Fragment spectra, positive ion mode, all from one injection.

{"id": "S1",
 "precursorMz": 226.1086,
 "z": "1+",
 "data": [[108.0876, 2], [110.0602, 2], [118.0652, 2], [134.0971, 23, "C9H12N+ (C2H4O4 lost)"], [162.0916, 60, "C10H12NO+ (CH2O2 + H2O lost)"], [163.0932, 5], [180.1029, 21, "C10H14NO2+ (CH2O2 lost)"], [185.0147, 2], [190.0877, 20], [191.0850, 2], [208.0975, 100, "C11H14NO3+ (H2O lost)"], [209.0988, 6], [226.1068, 4, "precursor"]]}
ID: Likely formula C11H15NO4 ([M+H]+, ion C11H16NO4+). Confidence 0.98. Retention time: 252 s.

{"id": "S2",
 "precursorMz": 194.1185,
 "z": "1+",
 "data": [[82.0641, 4], [100.9908, 4], [108.0312, 4], [120.0440, 4, "C7H6NO+ (C4H10O lost)"], [130.9998, 4], [134.0570, 4], [138.0562, 34, "C7H8NO2+ (C4H8 lost)"], [140.1058, 3], [140.1603, 2], [148.1159, 5], [150.1345, 5], [166.0902, 3], [171.0187, 2], [179.0984, 3], [194.1189, 100, "precursor"]]}
ID: Composition C11H16NO2+; not identified further. Possibly formed in the source. Confidence 0.92. Retention time: 287 s.

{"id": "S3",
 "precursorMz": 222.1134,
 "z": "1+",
 "data": [[82.0646, 15, "C5H8N+"], [94.0657, 5, "C6H8N+"], [108.0808, 3], [110.0600, 27, "C6H8NO+"], [113.0603, 11, "C6H9O2+"], [138.0544, 49, "C7H8NO2+ (C5H8O lost)"], [148.1129, 12, "C10H14N+ (C2H2O3 lost)"], [176.1105, 4], [194.1178, 100, "C11H16NO2+ (CO lost)"], [195.1188, 7], [204.1048, 4], [222.1135, 30, "precursor"]]}
ID: Composition C12H16NO3+; not identified further. Confidence 1.00. Retention time: 288 s.

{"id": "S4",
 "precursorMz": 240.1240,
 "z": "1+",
 "data": [[82.0653, 10, "C5H8N+"], [94.0647, 7, "C6H8N+"], [110.0595, 13, "C6H8NO+"], [113.0603, 7, "C6H9O2+"], [114.0685, 3], [121.0459, 2], [131.0865, 2], [133.0900, 3], [136.1103, 2], [138.0555, 62, "C7H8NO2+"], [148.1114, 17, "C10H14N+ (C2H4O4 lost)"], [149.0828, 2], [149.1155, 5], [164.0564, 3], [164.0758, 4], [166.0494, 2], [167.0543, 2], [176.1077, 7, "C11H14NO+ (CH2O2 + H2O lost)"], [177.1125, 4], [194.0858, 4], [194.1186, 100, "C11H16NO2+ (CH2O2 lost)"], [195.1225, 7], [200.9563, 2], [222.1140, 31, "C12H16NO3+ (H2O lost)"], [223.1160, 5], [240.1233, 9, "precursor"]]}
ID: Likely formula C12H17NO4 ([M+H]+, ion C12H18NO4+). Confidence 0.96. Retention time: 289 s.

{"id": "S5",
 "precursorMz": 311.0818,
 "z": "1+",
 "data": [[92.0494, 3, "C6H6N+"], [108.0447, 3, "C6H6NO+"], [110.0596, 1, "C6H8NO+"], [127.0519, 1], [141.0538, 1], [154.0620, 2, "C6H8N3O2+"], [155.0712, 2, "C8H11O3+"], [156.0121, 14, "C6H6NO2S+"], [156.0776, 23, "C6H10N3O2+"], [157.0153, 1], [157.0811, 1], [173.0595, 2], [218.0250, 2], [230.0836, 1], [236.0343, 1], [245.1052, 5], [311.0820, 100, "precursor"]]}
ID: [M+H]+, C12H14N4O4S, COc1cc(NS(=O)(=O)c2ccc(N)cc2)nc(OC)n1, Sulfadimethoxine [level 2] The spectrum does not separate it from Sulfadoxine (COc1ncnc(NS(=O)(=O)c2ccc(N)cc2)c1OC). Retention time: 290 s.

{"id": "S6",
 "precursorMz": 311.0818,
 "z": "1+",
 "data": [[92.0492, 2, "C6H6N+"], [108.0441, 3, "C6H6NO+"], [127.0460, 1], [154.0627, 2], [155.0677, 2], [156.0131, 13], [156.0770, 20, "C6H10N3O2+"], [157.0190, 1], [157.0818, 2], [171.9934, 1], [173.0614, 2], [218.0234, 1, "C6H8N3O4S+ (C6H7N lost)"], [230.0790, 1], [236.0354, 1], [239.0471, 1], [245.1041, 4, "C12H13N4O2+ (H2O2S lost)"], [246.1046, 1], [297.1176, 1], [309.1366, 1], [311.0812, 100, "precursor"]]}
ID: Level 2: Sulfadimethoxine | C12H14N4O4S | [M+H]+ | c1c(NS(=O)(=O)c2ccc(N)cc2)nc(OC)nc1OC The isomer Sulfadoxine (COc1ncnc(NS(=O)(=O)c2ccc(N)cc2)c1OC) fits about as well. Retention time: 291 s.

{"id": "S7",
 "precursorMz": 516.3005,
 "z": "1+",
 "data": [[126.0211, 29], [133.1012, 19, "C10H13+"], [147.1174, 13, "C11H15+"], [159.1175, 17, "C12H15+"], [171.1140, 12], [175.0988, 14, "C11H13NO+•"], [195.1236, 15, "C8H19O5+"], [199.1508, 14, "C12H23S+"], [201.1641, 12, "C15H21+"], [209.1313, 17], [229.1644, 18], [241.1984, 15, "C15H29S+"], [248.0955, 12, "C10H18NO4S+"], [296.0932, 11], [319.2451, 18, "C21H35S+"], [337.2542, 42, "C24H33O+"], [355.2692, 11], [366.0769, 13], [450.2771, 15], [461.2653, 12], [462.2668, 100, "C26H40NO4S+ (3 H2O lost)"], [463.2733, 42, "C23H43O7S+ (C3H3N lost)"], [478.2689, 17], [480.2736, 62], [481.2809, 15], [498.2957, 16], [513.2889, 11], [516.3051, 12, "precursor"]]}
ID: Composition C26H46NO7S+; not identified further. Class: Steroids and steroid derivatives. Confidence 1.00. Retention time: 296 s.
Ranked candidates for C26H45NO7S [M+H]+: 0.14 taurohyocholic acid, CC(CCC(=O)NCCS(=O)(=O)O)C1CCC2C3C(O)C(O)C4CC(O)CCC4(C)C3CCC12C; 0.07 CC(CCC(=O)NCCS(=O)(=O)O)C1CCC2C3(O)CCC4CC(O)CCC4(C)C3CC(O)C12C; 0.79 something else

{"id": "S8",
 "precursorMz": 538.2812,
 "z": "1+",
 "data": [[126.0225, 14, "C2H8NO3S+"], [148.0045, 100, "C2H7NNaO3S+"], [175.1460, 5], [213.1661, 5], [237.1627, 5], [337.2594, 5, "C17H37O6+"], [338.2561, 7, "C16H36NO6+"], [462.2695, 19, "C26H40NO4S+ (H5NaO3 lost)"], [463.2715, 11], [480.2822, 16], [481.2399, 7], [482.2812, 5], [484.2497, 14], [490.2508, 9], [490.7486, 7], [499.2517, 12], [499.7559, 13], [500.2119, 10], [500.2524, 6], [501.2080, 7], [502.2631, 41], [503.2659, 10], [518.2263, 34], [519.2273, 15], [520.2722, 20, "C26H43NNaO6S+ (H2O lost)"], [521.2820, 5], [536.2372, 40], [538.2831, 99, "precursor"]]}
ID: Likely formula C26H45NO7S ([M+Na]+, ion C26H45NNaO7S+). Class: Steroids and steroid derivatives. Confidence 0.97. Retention time: 300 s.
Ranked candidates for C26H45NO7S [M+Na]+: 0.08 taurohyocholic acid, CC(CCC(=O)NCCS(=O)(=O)O)C1CCC2C3C(O)C(O)C4CC(O)CCC4(C)C3CCC12C; 0.04 CC(CCC(=O)NCCS(=O)(=O)O)C1CCC2C3(O)CCC4CC(O)CCC4(C)C3CC(O)C12C; 0.88 something else

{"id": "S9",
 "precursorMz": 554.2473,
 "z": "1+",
 "data": [[86.1003, 2], [143.0920, 1], [201.1237, 2], [248.0221, 1], [263.1048, 1], [274.0508, 1], [292.0589, 2], [307.7893, 2], [337.1914, 2], [341.1086, 2], [441.1563, 2], [462.1959, 2], [478.2131, 2], [495.2317, 3], [499.2293, 2, "C26H33FN4O3P+ (CHN3 lost)"], [500.2147, 8], [512.1548, 2], [518.2302, 14], [519.2276, 7, "C27H32N6O3P+ (H2FN lost)"], [520.2329, 2], [524.2615, 2], [535.7758, 2], [536.1846, 3], [536.2350, 26], [537.2395, 10], [546.2659, 2], [552.2224, 3], [554.2463, 100, "precursor"]]}
ID: Formula only (level 4): C27H33FN7O3P, [M+H]+. Retention time: 301 s.

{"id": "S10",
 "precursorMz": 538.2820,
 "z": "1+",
 "data": [[126.0239, 7], [148.0039, 82], [150.0007, 5], [337.2438, 3], [359.2271, 3], [395.2527, 3], [414.2756, 4], [462.2710, 11], [480.2742, 10, "C24H43NNaO5S+ (C2H2O2 lost)"], [481.2804, 5], [482.2823, 8], [484.2453, 7], [485.2552, 8], [490.2493, 4], [499.2549, 8], [499.7325, 3], [500.2173, 8], [502.2591, 27], [503.2562, 5], [504.2686, 4], [508.7628, 7], [518.2250, 23], [519.2177, 6], [520.2706, 18, "C26H43NNaO6S+ (H2O lost)"], [521.2625, 7], [536.1805, 3], [536.2325, 28], [538.2825, 100, "precursor"]]}
ID: Likely formula C26H45NO7S ([M+Na]+, ion C26H45NNaO7S+). Class: Steroids and steroid derivatives. Confidence 0.96. Retention time: 302 s.
Ranked candidates for C26H45NO7S [M+Na]+: 0.07 taurohyocholic acid, CC(CCC(=O)NCCS(=O)(=O)O)C1CCC2C3C(O)C(O)C4CC(O)CCC4(C)C3CCC12C; 0.04 CC(CCC(=O)NCCS(=O)(=O)O)C1CCC2C3(O)CCC4CC(O)CCC4(C)C3CC(O)C12C; 0.89 something else

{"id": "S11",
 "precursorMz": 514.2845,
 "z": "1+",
 "data": [[126.0224, 38, "C2H8NO3S+"], [147.1196, 5, "C8H19S+"], [159.1167, 5, "C12H15+"], [183.1166, 4, "C14H15+"], [185.1315, 5], [197.1344, 4], [199.1478, 9, "C15H19+"], [208.0645, 8, "C7H14NO4S+"], [211.1505, 6], [225.1673, 8, "C14H25S+"], [227.1441, 5, "C16H19O+"], [307.2435, 8, "C23H31+"], [317.2290, 5, "C21H33S+"], [335.2380, 33, "C24H31O+"], [336.2435, 5], [353.2497, 18], [354.2562, 6], [371.2564, 7], [460.2520, 20, "C26H38NO4S+ (3 H2O lost)"], [461.2538, 8], [462.2736, 7], [478.2613, 45, "C26H40NO5S+ (2 H2O lost)"], [479.2638, 10], [480.2789, 11], [496.2730, 100, "C26H42NO6S+ (H2O lost)"], [497.2765, 26], [498.2787, 8], [514.2828, 39, "precursor"]]}
ID: Composition C26H44NO7S+; not identified further. Class: Steroids and steroid derivatives. Confidence 0.99. Retention time: 312 s.

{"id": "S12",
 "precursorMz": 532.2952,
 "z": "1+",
 "data": [[82.0624, 9], [86.0950, 9], [126.0194, 19, "C5H4NO3+"], [148.0107, 10], [154.0499, 10, "C7H8NO3+"], [159.1160, 10], [173.1340, 15], [197.1311, 10], [199.1472, 14], [201.1345, 9], [208.0632, 11, "C7H14NO4S+"], [224.0589, 13, "C7H14NO5S+"], [413.0948, 9], [441.0919, 9], [460.2534, 23, "C26H38NO4S+ (H8O4 lost)"], [462.2654, 17], [478.2621, 100, "C26H40NO5S+ (3 H2O lost)"], [479.2658, 26], [480.2722, 13], [496.2722, 40, "C26H42NO6S+ (2 H2O lost)"], [497.2738, 27], [514.2770, 37], [515.2771, 12], [515.3047, 15], [521.2568, 9], [521.6650, 9], [527.2290, 22], [532.2949, 16]]}
ID: Composition C26H46NO8S+; not identified further. Class: Steroids and steroid derivatives. Confidence 0.93. Retention time: 315 s.
Ranked candidates for C26H45NO8S [M+H]+: 0.10 CC(CCC(=O)NCCS(=O)(=O)O)C1CCC2(O)C3C(O)CC4CC(O)CC(O)C4(C)C3CCC12C; 0.06 CCC12CCC(O)CC1C(O)C(O)C1C3CCC(C(C)CCC(=O)NCCS(=O)(=O)O)C3C(O)CC12; 0.03 CC(CCC(=O)NCCS(=O)(=O)O)C1CCC2C3C(O)CC4C(O)C(O)CCC4(C)C3CC(O)C12C; 0.81 something else

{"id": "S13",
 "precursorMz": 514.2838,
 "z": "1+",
 "data": [[126.0221, 28, "C2H8NO3S+"], [145.1018, 2], [159.1180, 4], [208.0624, 2], [307.2431, 2], [335.2384, 8, "C24H31O+"], [353.2474, 12, "C24H33O2+"], [354.2503, 2], [371.2572, 6, "C24H35O3+"], [460.2520, 8, "C26H38NO4S+ (3 H2O lost)"], [461.2533, 2], [462.2611, 3], [478.2624, 14, "C26H40NO5S+ (2 H2O lost)"], [479.2653, 5], [480.2738, 3], [496.2738, 100, "C26H42NO6S+ (H2O lost)"], [497.2765, 22], [498.2740, 6]]}
ID: Composition C26H44NO7S+; not identified further. Class: Steroids and steroid derivatives. Confidence 0.99. Retention time: 316 s.

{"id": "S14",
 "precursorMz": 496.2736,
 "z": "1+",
 "data": [[126.0218, 47, "C2H8NO3S+"], [127.0258, 4], [145.1022, 4, "C11H13+"], [157.1048, 4, "C9H17S+"], [159.1171, 8, "C12H15+"], [161.1317, 3], [163.1094, 3], [173.1333, 4, "C13H17+"], [175.1129, 5, "C12H15O+"], [197.1361, 4, "C12H21S+"], [199.1511, 3, "C12H23S+"], [208.0632, 3, "C7H14NO4S+"], [239.1780, 3], [251.1792, 3], [307.2403, 5], [317.2283, 4, "C24H29+"], [325.2553, 5], [335.2373, 13, "C24H31O+"], [336.2444, 4], [353.2471, 14, "C24H33O2+"], [354.2487, 3], [371.2594, 6], [460.2528, 19, "C26H38NO4S+ (2 H2O lost)"], [461.2603, 3], [478.2631, 32, "C26H40NO5S+ (H2O lost)"], [479.2648, 10], [480.2762, 3], [496.2726, 100, "precursor"]]}
ID: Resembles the [M+H-H2O]+ spectrum of taurohyocholic acid (CC(CCC(=O)NCCS(=O)(=O)O)C1CCC2C3C(O)C(O)C4CC(O)CCC4(C)C3CCC12C, m/z 498.2884); the precursor differs by -H2. 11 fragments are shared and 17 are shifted. That gives C26H42NO6S+. Treat the relationship as a lead only. May be an in-source fragment of S12. Retention time: 317 s.

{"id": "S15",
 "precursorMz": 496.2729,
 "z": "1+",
 "data": [[119.0857, 5, "C9H11+"], [126.0224, 54, "C2H8NO3S+"], [127.0225, 4], [147.1188, 4], [157.0982, 4], [159.1170, 8, "C12H15+"], [177.1268, 3, "C12H17O+"], [185.1347, 4], [208.0656, 7], [211.1507, 4], [215.1414, 4], [227.1433, 6, "C16H19O+"], [288.1274, 4, "C13H22NO4S+"], [293.2275, 4, "C22H29+"], [307.2442, 4, "C23H31+"], [317.2308, 7, "C21H33S+"], [335.2381, 11, "C24H31O+"], [336.2473, 5, "C21H36OS+•"], [353.2499, 17], [354.2518, 4], [450.2673, 4, "C25H40NO4S+ (CH2O2 lost)"], [460.2489, 13], [461.2391, 4], [462.2686, 10], [478.2634, 35, "C26H40NO5S+ (H2O lost)"], [479.2717, 7, "C26H41NO5S+•"], [480.2763, 8], [496.2728, 100, "precursor"]]}
ID: Composition C26H42NO6S+; not identified further. Class: Steroids and steroid derivatives. Confidence 1.00. Retention time: 318 s.

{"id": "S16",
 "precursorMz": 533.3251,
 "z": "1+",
 "data": [[126.0226, 17, "C2H8NO3S+"], [148.0041, 5], [185.1306, 4], [197.1363, 4], [199.1491, 8, "C15H19+"], [208.0638, 8, "C7H14NO4S+"], [211.1449, 3, "C11H19N2O2+"], [213.1664, 6, "C13H25S+"], [227.1454, 6], [241.1971, 4], [295.2446, 4, "C19H35S+"], [319.2470, 7], [320.2396, 5], [337.2541, 34], [338.2575, 9], [355.1945, 3], [462.2679, 100, "C26H40NO4S+ (H9NO3 lost)"], [463.2722, 30], [464.2705, 8], [480.2788, 26, "C26H42NO5S+ (2 H2O + NH3 lost)"], [481.2784, 7], [498.2889, 23, "C26H44NO6S+ (H2O + NH3 lost)"], [499.2945, 4], [500.2154, 7], [516.2985, 27, "C26H46NO7S+ (NH3 lost)"], [517.2975, 9], [518.2225, 7], [533.3270, 8, "precursor"]]}
ID: Level 3: C26H45NO7S | [M+NH4]+ | Taurocholic acid or isomer | CC(CCC(=O)NCCS(=O)(=O)O)C1CCC2C3C(O)CC4CC(O)CCC4(C)C3CC(O)C12C. Compound class: Lipids and lipid-like molecules > Steroids and steroid derivatives. Retention time: 329 s.

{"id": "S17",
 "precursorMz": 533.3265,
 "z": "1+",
 "data": [[126.0230, 11, "C2H8NO3S+"], [148.0025, 6], [185.1341, 8], [199.1500, 10], [208.0651, 8, "C7H14NO4S+"], [209.1349, 5], [227.1443, 9, "C16H19O+"], [241.1978, 5, "C15H29S+"], [319.2440, 11, "C24H31+"], [320.2471, 6], [337.2563, 39, "C21H37OS+"], [338.2571, 10], [462.2696, 100, "C26H40NO4S+ (H9NO3 lost)"], [463.2702, 26], [464.2683, 11], [480.2777, 44, "C26H42NO5S+ (2 H2O + NH3 lost)"], [481.2424, 9], [481.2777, 6], [481.7416, 5], [484.2505, 6], [498.2920, 39, "C26H44NO6S+ (H2O + NH3 lost)"], [499.2881, 11], [500.2189, 12], [516.3003, 42, "C26H46NO7S+ (NH3 lost)"], [517.3024, 8], [518.2247, 7], [519.2226, 5], [533.3187, 9]]}
ID: C26H45NO7S, [M+NH4]+: Taurocholic acid or an isomer (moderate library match). CC(CCC(=O)NCCS(=O)(=O)O)C1CCC2C3C(O)CC4CC(O)CCC4(C)C3CC(O)C12C. Retention time: 330 s.

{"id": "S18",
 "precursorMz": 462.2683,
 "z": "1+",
 "data": [[97.1001, 4], [121.1047, 3], [126.0225, 13, "C2H8NO3S+"], [131.0866, 3, "C10H11+"], [146.1085, 3, "C11H14+•"], [157.0975, 5], [159.1153, 7], [161.1338, 3], [169.1020, 5, "C13H13+"], [171.1134, 4], [183.1176, 7, "C14H15+"], [185.1346, 5], [199.1480, 8, "C15H19+"], [201.1582, 3], [203.1452, 3], [208.0607, 9, "C10H10NO4+"], [209.1331, 6, "C16H17+"], [211.1434, 3], [213.1652, 4, "C16H21+"], [215.1810, 6, "C16H23+"], [223.1437, 5], [227.1425, 8, "C16H19O+"], [239.1796, 6, "C18H23+"], [295.2081, 6, "C18H31OS+"], [309.2562, 4], [319.2393, 5], [337.2558, 30, "C21H37OS+"], [462.2678, 100, "precursor"]]}
ID: Best ion formula, uncertain: C26H40NO4S+. Confidence 0.83. Retention time: 331 s.

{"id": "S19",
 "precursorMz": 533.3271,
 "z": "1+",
 "data": [[126.0224, 11, "C2H8NO3S+"], [148.0030, 5], [169.1018, 7], [199.1504, 8], [208.0647, 10, "C7H14NO4S+"], [209.1315, 7, "C8H21N2O2S+"], [211.1497, 6], [227.1423, 8, "C16H19O+"], [227.1791, 6, "C17H23+"], [319.2419, 16], [337.2527, 35], [338.2563, 7], [462.2238, 6], [462.2688, 100, "C26H40NO4S+ (H9NO3 lost)"], [463.2709, 30], [464.2705, 5], [480.2800, 38, "C26H42NO5S+ (2 H2O + NH3 lost)"], [481.2373, 10], [481.7458, 8], [484.2497, 9], [498.2915, 45, "C26H44NO6S+ (H2O + NH3 lost)"], [499.2953, 11], [500.2189, 12], [502.2587, 6], [516.3007, 56, "C26H46NO7S+ (NH3 lost)"], [517.3004, 11], [518.2273, 10], [533.3257, 13, "precursor"]]}
ID: Tentative: Taurocholic acid (C26H45NO7S, [M+NH4]+), C(CC(C)C1CCC2C3C(O)CC4CC(O)CCC4(C)C3CC(O)C12C)C(=O)NCCS(=O)(=O)O, or a close isomer. Belongs to Lipids and lipid-like molecules / Steroids and steroid derivatives. Retention time: 332 s.

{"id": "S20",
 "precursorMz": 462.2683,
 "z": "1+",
 "data": [[119.0869, 5], [121.1008, 5, "C9H13+"], [126.0234, 19], [128.0156, 4], [131.0869, 5], [142.0921, 5], [149.1351, 5], [157.0992, 4], [159.1138, 5], [175.1526, 4, "C10H23S+"], [185.1302, 6], [189.1306, 8, "C10H21OS+"], [189.1624, 4], [199.1473, 6], [208.0642, 9, "C7H14NO4S+"], [209.1370, 6, "C13H21S+"], [213.1706, 7], [223.1476, 4, "C17H19+"], [225.1662, 5], [227.1468, 15, "C13H23OS+"], [227.1790, 5, "C17H23+"], [253.2047, 5], [255.1761, 6, "C18H23O+"], [295.2441, 8, "C22H31+"], [319.2472, 8, "C21H35S+"], [337.2534, 24, "C24H33O+"], [338.2612, 8, "C24H34O+•"], [462.2698, 100, "precursor"]]}
ID: Composition C26H40NO4S+; not identified further. Class: Steroids and steroid derivatives. Confidence 0.97. Retention time: 334 s.

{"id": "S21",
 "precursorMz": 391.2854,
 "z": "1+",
 "data": [[109.1020, 11, "C8H13+"], [135.1182, 11], [143.0876, 4], [145.1029, 11], [147.1186, 8], [157.1027, 6], [159.1187, 20], [161.1334, 8, "C12H17+"], [163.1146, 8], [173.1324, 6, "C13H17+"], [187.1477, 5, "C14H19+"], [191.1449, 6], [193.1208, 5], [195.1375, 6, "C12H19O2+"], [199.1488, 8, "C15H19+"], [207.1402, 5], [245.1527, 4], [273.1877, 4], [297.2231, 5, "C21H29O+ (C3H10O3 lost)"], [319.2431, 5, "C24H31+ (H8O4 lost)"], [337.2527, 19, "C24H33O+ (3 H2O lost)"], [338.2572, 5], [354.2848, 5], [355.2636, 100, "C24H35O2+ (2 H2O lost)"], [356.2715, 17, "C24H36O2+•"], [373.2751, 66, "C24H37O3+ (H2O lost)"], [374.2825, 7], [391.2829, 11, "precursor"]]}
ID: Composition C24H39O4+; not identified further. Class: Steroids and steroid derivatives. Confidence 1.00. Retention time: 362 s.

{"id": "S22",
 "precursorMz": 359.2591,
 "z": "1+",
 "data": [[117.0717, 4], [130.0754, 4], [131.0856, 5, "C10H11+"], [135.0765, 4], [135.1212, 6], [145.0991, 4], [157.1020, 4, "C12H13+"], [159.1177, 21, "C12H15+"], [167.0838, 4], [171.1169, 12, "C13H15+"], [175.1454, 4], [185.1379, 6], [197.1326, 7, "C15H17+"], [199.1491, 12, "C15H19+"], [201.1622, 5], [213.1302, 8], [213.1597, 5], [214.1366, 4], [231.1384, 10, "C15H19O2+"], [233.1553, 5], [239.1808, 8, "C18H23+"], [247.1694, 4], [259.1721, 4], [281.2265, 8, "C21H29+ (C2H6O3 lost)"], [323.2343, 6], [341.2488, 100, "C23H33O2+ (H2O lost)"], [342.2481, 17], [359.2602, 28, "precursor"]]}
ID: Composition C23H35O3+; not identified further. Class: Steroids and steroid derivatives. Confidence 1.00. Retention time: 365 s.

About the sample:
Sample origin: Mus musculus
Acquired on: Bruker impact HD (Q-TOF)
Preparation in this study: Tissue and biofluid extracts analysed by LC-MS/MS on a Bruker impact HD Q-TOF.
Run details: material: maternal liver; time: embryonic day 17.5; treatment: saline (vehicle control)
Study: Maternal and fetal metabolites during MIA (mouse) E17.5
